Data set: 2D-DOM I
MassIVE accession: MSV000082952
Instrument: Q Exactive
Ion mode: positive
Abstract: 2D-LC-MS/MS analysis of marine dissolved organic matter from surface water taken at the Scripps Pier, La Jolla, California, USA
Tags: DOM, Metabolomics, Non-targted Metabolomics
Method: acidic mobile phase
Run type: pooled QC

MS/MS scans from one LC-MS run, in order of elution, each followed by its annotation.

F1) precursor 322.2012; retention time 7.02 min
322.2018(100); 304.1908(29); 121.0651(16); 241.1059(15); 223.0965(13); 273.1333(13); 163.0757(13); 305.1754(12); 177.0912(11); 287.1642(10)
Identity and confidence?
The ion is C18H28NO4+. Estimated probability 0.99.
Assigned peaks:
  121.0651 = C8H9O+
  163.0757 = C10H11O2+
  177.0912 = C11H13O2+
  223.0965 = C12H15O4+
  287.1642 = C18H23O3+
  304.1908 = C18H26NO3+
  305.1754 = C18H25O4+
  322.2018 = C18H28NO4+ precursor

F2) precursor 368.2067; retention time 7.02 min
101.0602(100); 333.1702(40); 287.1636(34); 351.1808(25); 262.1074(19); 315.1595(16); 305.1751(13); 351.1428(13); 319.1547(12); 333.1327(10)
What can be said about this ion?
C19H30NO6+; most likely C19H26O6 as [M+NH4]+. No structure assigned. Estimated probability 0.92.
Assigned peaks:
  101.0602 = C5H9O2+
  305.1751 = C18H25O4+
  315.1595 = C19H23O4+
  319.1547 = C18H23O5+
  333.1702 = C19H25O5+
  351.1808 = C19H27O6+

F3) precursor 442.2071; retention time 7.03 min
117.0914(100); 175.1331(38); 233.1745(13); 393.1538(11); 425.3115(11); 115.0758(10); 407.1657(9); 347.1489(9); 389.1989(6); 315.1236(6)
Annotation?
C21H32NO9+; most likely C21H28O9 as [M+NH4]+. No structure assigned. Estimated probability 0.96.
Assigned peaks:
  115.0758 = C6H11O2+
  117.0914 = C6H13O2+
  175.1331 = C9H19O3+
  233.1745 = C12H25O4+
  315.1236 = C18H19O5+
  347.1489 = C19H23O6+

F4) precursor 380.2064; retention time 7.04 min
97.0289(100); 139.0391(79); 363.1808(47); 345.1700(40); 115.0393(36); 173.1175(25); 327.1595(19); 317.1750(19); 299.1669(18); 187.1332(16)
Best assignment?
C20H30NO6+; most likely C20H26O6 as [M+NH4]+. No structure assigned. Estimated probability 0.95.
Assigned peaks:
  97.0289 = C5H5O2+
  115.0393 = C5H7O3+
  139.0391 = C7H7O3+
  173.1175 = C9H17O3+
  187.1332 = C10H19O3+
  317.1750 = C19H25O4+
  327.1595 = C20H23O4+
  345.1700 = C20H25O5+
  363.1808 = C20H27O6+

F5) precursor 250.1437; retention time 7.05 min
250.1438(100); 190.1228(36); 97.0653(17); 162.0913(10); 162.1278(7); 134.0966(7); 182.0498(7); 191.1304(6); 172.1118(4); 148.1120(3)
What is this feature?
The ion is C14H20NO3+. Estimated probability 1.00.
Assigned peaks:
  97.0653 = C6H9O+
  134.0966 = C9H12N+
  148.1120 = C10H14N+
  162.0913 = C10H12NO+
  162.1278 = C11H16N+
  172.1118 = C12H14N+
  190.1228 = C12H16NO+
  191.1304 = C12H17NO+•
  250.1438 = C14H20NO3+ precursor

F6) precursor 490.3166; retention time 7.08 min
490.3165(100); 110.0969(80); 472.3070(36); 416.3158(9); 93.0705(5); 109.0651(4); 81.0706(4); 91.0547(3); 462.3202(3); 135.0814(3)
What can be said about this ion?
The ion is C28H44NO6+. Estimated probability 1.00.
Assigned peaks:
  81.0706 = C6H9+
  93.0705 = C7H9+
  109.0651 = C7H9O+
  110.0969 = C7H12N+
  416.3158 = C26H42NO3+
  472.3070 = C28H42NO5+
  490.3165 = C28H44NO6+ precursor

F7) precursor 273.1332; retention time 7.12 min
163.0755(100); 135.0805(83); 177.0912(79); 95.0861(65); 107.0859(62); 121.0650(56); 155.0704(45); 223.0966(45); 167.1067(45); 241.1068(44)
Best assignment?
C13H21O6+; most likely C13H20O6 as [M+H]+. No structure assigned. Estimated probability 0.98.
Assigned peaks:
  95.0861 = C7H11+
  107.0859 = C8H11+
  121.0650 = C8H9O+
  135.0805 = C9H11O+
  155.0704 = C8H11O3+
  163.0755 = C10H11O2+
  167.1067 = C10H15O2+
  177.0912 = C11H13O2+
  223.0966 = C12H15O4+
  241.1068 = C12H17O5+

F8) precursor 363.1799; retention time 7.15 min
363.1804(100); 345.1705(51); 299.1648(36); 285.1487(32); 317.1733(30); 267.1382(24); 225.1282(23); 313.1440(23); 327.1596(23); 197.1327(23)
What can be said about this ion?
The ion is C20H27O6+. Estimated probability 1.00.
Assigned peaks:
  197.1327 = C15H17+
  225.1282 = C16H17O+
  267.1382 = C18H19O2+
  285.1487 = C18H21O3+
  299.1648 = C19H23O3+
  313.1440 = C19H21O4+
  327.1596 = C20H23O4+
  345.1705 = C20H25O5+
  363.1804 = C20H27O6+ precursor

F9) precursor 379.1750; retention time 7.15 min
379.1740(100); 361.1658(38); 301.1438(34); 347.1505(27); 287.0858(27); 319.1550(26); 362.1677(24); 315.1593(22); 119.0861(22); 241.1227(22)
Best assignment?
The ion is C20H27O7+. Estimated probability 1.00.
Assigned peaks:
  119.0861 = C9H11+
  241.1227 = C16H17O2+
  301.1438 = C18H21O4+
  315.1593 = C19H23O4+
  319.1550 = C18H23O5+
  347.1505 = C19H23O6+
  361.1658 = C20H25O6+
  379.1740 = C20H27O7+ precursor

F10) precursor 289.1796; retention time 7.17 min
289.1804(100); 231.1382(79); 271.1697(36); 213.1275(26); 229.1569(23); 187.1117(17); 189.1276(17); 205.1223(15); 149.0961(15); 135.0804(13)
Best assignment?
The ion is C18H25O3+. Estimated probability 1.00.
Assigned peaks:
  135.0804 = C9H11O+
  149.0961 = C10H13O+
  187.1117 = C13H15O+
  189.1276 = C13H17O+
  205.1223 = C13H17O2+
  213.1275 = C15H17O+
  231.1382 = C15H19O2+
  271.1697 = C18H23O2+
  289.1804 = C18H25O3+ precursor

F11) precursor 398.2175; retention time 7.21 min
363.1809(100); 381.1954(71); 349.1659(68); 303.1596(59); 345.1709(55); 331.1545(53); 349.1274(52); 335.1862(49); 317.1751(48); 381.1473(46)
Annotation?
C20H32NO7+; most likely C20H28O7 as [M+NH4]+. No structure assigned. Estimated probability 0.97.
Assigned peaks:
  303.1596 = C18H23O4+
  317.1751 = C19H25O4+
  331.1545 = C19H23O5+
  335.1862 = C19H27O5+
  345.1709 = C20H25O5+
  349.1659 = C19H25O6+
  363.1809 = C20H27O6+

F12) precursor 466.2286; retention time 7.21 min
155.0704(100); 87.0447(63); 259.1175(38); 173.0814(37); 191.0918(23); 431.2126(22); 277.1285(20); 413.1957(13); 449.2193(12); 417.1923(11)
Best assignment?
C20H36NO11+; most likely C20H32O11 as [M+NH4]+. No structure assigned. Estimated probability 0.96.
Ranked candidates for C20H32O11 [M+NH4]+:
  CC(O)CC(=O)OC(C)CC(=O)OC(C)CC(=O)OC(C)CC(=O)OC(C)CC(=O)O (0.29)
  something else (0.71)
Assigned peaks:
  87.0447 = C4H7O2+
  155.0704 = C8H11O3+
  173.0814 = C8H13O4+
  191.0918 = C8H15O5+
  259.1175 = C12H19O6+
  277.1285 = C12H21O7+

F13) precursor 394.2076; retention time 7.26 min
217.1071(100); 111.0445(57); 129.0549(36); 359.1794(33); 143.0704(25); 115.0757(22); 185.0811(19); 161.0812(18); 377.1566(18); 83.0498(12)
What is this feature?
C17H32NO9+; most likely C17H28O9 as [M+NH4]+. No structure assigned. Estimated probability 0.97.
Assigned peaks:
  83.0498 = C5H7O+
  111.0445 = C6H7O2+
  115.0757 = C6H11O2+
  129.0549 = C6H9O3+
  143.0704 = C7H11O3+
  161.0812 = C7H13O4+
  185.0811 = C9H13O4+
  217.1071 = C10H17O5+

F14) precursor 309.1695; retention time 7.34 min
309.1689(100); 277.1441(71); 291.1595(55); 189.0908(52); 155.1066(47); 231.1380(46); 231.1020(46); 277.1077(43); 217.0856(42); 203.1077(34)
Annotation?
The ion is C17H25O5+. Estimated probability 0.97.
Assigned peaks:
  155.1066 = C9H15O2+
  189.0908 = C12H13O2+
  203.1077 = C13H15O2+
  231.1020 = C14H15O3+
  231.1380 = C15H19O2+
  277.1441 = C16H21O4+
  291.1595 = C17H23O4+
  309.1689 = C17H25O5+ precursor

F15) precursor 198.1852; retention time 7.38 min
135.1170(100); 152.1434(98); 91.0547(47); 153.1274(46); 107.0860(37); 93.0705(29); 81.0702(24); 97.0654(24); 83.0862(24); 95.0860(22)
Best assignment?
C12H24NO+; most likely C12H23NO as [M+H]+. No structure assigned. Estimated probability 0.93.
Assigned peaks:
  81.0702 = C6H9+
  83.0862 = C6H11+
  91.0547 = C7H7+
  93.0705 = C7H9+
  95.0860 = C7H11+
  97.0654 = C6H9O+
  107.0860 = C8H11+
  135.1170 = C10H15+
  152.1434 = C10H18N+
  153.1274 = C10H17O+

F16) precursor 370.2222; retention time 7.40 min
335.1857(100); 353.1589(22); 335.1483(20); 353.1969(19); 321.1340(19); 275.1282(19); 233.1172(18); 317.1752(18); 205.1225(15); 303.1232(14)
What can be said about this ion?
C19H32NO6+; most likely C19H28O6 as [M+NH4]+. No structure assigned. Estimated probability 0.96.
Assigned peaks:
  205.1225 = C13H17O2+
  275.1282 = C16H19O4+
  317.1752 = C19H25O4+
  335.1857 = C19H27O5+
  353.1969 = C19H29O6+

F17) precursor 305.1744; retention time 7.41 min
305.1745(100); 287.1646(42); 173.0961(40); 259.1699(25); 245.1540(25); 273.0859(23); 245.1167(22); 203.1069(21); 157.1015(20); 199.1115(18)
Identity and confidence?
The ion is C18H25O4+. Estimated probability 1.00.
Assigned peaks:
  157.1015 = C12H13+
  173.0961 = C12H13O+
  199.1115 = C14H15O+
  203.1069 = C13H15O2+
  245.1540 = C16H21O2+
  259.1699 = C17H23O2+
  287.1646 = C18H23O3+
  305.1745 = C18H25O4+ precursor

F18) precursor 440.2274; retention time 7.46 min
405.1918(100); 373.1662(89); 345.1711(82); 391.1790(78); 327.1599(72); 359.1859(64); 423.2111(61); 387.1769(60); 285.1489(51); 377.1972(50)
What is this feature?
C22H34NO8+; most likely C22H30O8 as [M+NH4]+. No structure assigned. Estimated probability 0.94.
Assigned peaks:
  327.1599 = C20H23O4+
  345.1711 = C20H25O5+
  359.1859 = C21H27O5+
  373.1662 = C21H25O6+
  377.1972 = C21H29O6+
  405.1918 = C22H29O7+

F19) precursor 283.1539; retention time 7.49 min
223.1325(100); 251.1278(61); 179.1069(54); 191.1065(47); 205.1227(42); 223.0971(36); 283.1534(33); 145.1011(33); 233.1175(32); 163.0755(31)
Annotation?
C15H23O5+; most likely C15H22O5 as [M+H]+. No structure assigned. Estimated probability 0.91.
Assigned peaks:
  145.1011 = C11H13+
  163.0755 = C10H11O2+
  179.1069 = C11H15O2+
  191.1065 = C12H15O2+
  205.1227 = C13H17O2+
  223.0971 = C12H15O4+
  223.1325 = C13H19O3+
  233.1175 = C14H17O3+
  251.1278 = C14H19O4+
  283.1534 = C15H23O5+ precursor

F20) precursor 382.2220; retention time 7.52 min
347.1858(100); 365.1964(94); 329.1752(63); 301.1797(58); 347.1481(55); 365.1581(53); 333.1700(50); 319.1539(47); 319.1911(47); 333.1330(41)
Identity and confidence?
C20H32NO6+; most likely C20H28O6 as [M+NH4]+. No structure assigned. Estimated probability 0.97.
Assigned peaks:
  301.1797 = C19H25O3+
  319.1539 = C18H23O5+
  319.1911 = C19H27O4+
  329.1752 = C20H25O4+
  333.1700 = C19H25O5+
  347.1858 = C20H27O5+
  365.1964 = C20H29O6+
